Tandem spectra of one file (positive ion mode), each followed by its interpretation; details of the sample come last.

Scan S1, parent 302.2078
strong (>30%): 143.118 [C7H15N2O+] 129.102 [C6H13N2O+] 84.081 [C5H10N+]
medium (5-30%): 86.097 [C5H12N+] 196.145 [C10H18N3O+] 132.102 [C6H14NO2+] 144.121 120.082 [C8H10N+] 110.071 [C5H8N3+] 112.086 214.152 171.112 152.110 172.118
Assignment: C14H28N3O4+; most likely C14H27N3O4 as [M+H]+. No structure assigned. Confidence 0.94. tR 3.4 min.

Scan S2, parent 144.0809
strong (>30%): 144.080 [C10H10N+ precursor] 115.055 [C9H7+ (CH3N lost)] 117.058 [C8H7N+•]
medium (5-30%): 91.055 [C7H7+ (C3H3N lost)] 116.060 142.065 103.056 127.054 [C10H7+ (NH3 lost)] 128.051 89.039 [C7H5+ (C3H5N lost)] 129.059 90.046
weak (<5%): 118.066
Assignment: The ion is C10H10N+. Likely class: Indoles and derivatives. Confidence 1.00. tR 3.0 min.

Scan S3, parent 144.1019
strong (>30%): 144.102 [C7H14NO2+ precursor]
medium (5-30%): 128.071 [C6H10NO2+ (CH4 lost)] 84.081 [C5H10N+ (C2H4O2 lost)]
weak (<5%): 97.076 101.048 98.097 [C6H12N+ (CH2O2 lost)] 129.079 87.045 [C4H7O2+ (C3H7N lost)] 85.081 98.083
Assignment: The ion is C7H14NO2+. Confidence 1.00. tR 0.5 min.

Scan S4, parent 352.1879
strong (>30%): 136.076 [C8H10NO+] 159.112 [C7H15N2O2+] 166.086 [C9H12NO2+]
medium (5-30%): 120.080 [C8H10N+] 129.101 119.049 [C8H7O+] 253.119 [C12H17N2O4+ (C5H9NO lost)] 110.072 [C5H8N3+] 132.101 137.076 84.079 167.089 86.096 [C5H12N+] 189.123 [C8H17N2O3+]
Assignment: C17H26N3O5+; most likely C17H25N3O5 as [M+H]+. No structure assigned. Confidence 0.98. tR 3.6 min.

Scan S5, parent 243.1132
strong (>30%): 180.081 [C13H10N+ (CH5NO2 lost)] 226.087 [C14H12NO2+ (NH3 lost)] 170.097 [C12H12N+ (C2H3NO2 lost)] 198.092 [C13H12NO+ (CH3NO lost)]
medium (5-30%): 167.073 [C12H9N+•] 208.075 [C14H10NO+ (H2O + NH3 lost)] 181.086 168.081 [C12H10N+ (C2H5NO2 lost)] 182.096 [C13H12N+ (CH3NO2 lost)] 155.074 153.070 [C12H9+ (C2H6N2O2 lost)] 183.068 156.081 [C11H10N+ (C3H5NO2 lost)] 184.076 [C12H10NO+ (C2H5NO lost)]
Assignment: The ion is C14H15N2O2+. Confidence 0.99. tR 3.7 min.

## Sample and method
Species: Kyphosus
Instrument: maXis
Preparation in this study: Digesta homogenized in 50% MeOH/H2O (1:20 w/v), extracted at 4 C, dried, reconstituted with sulfadimethoxine internal standard. Kinetex polar C18 column, water/acetonitrile with 0.1% formic acid, Bruker maXis HD qToF, ESI positive, DDA.
Extract: 50% MeOH/H2O
Method: polar C18, ESI positive, DDA, maXis HD
Material: gut digesta
Gut section: stomach
Study: Fishgut Samples from Kona June 2019
Tags: fish, gut, GI tract, pyloric caecum, stomach
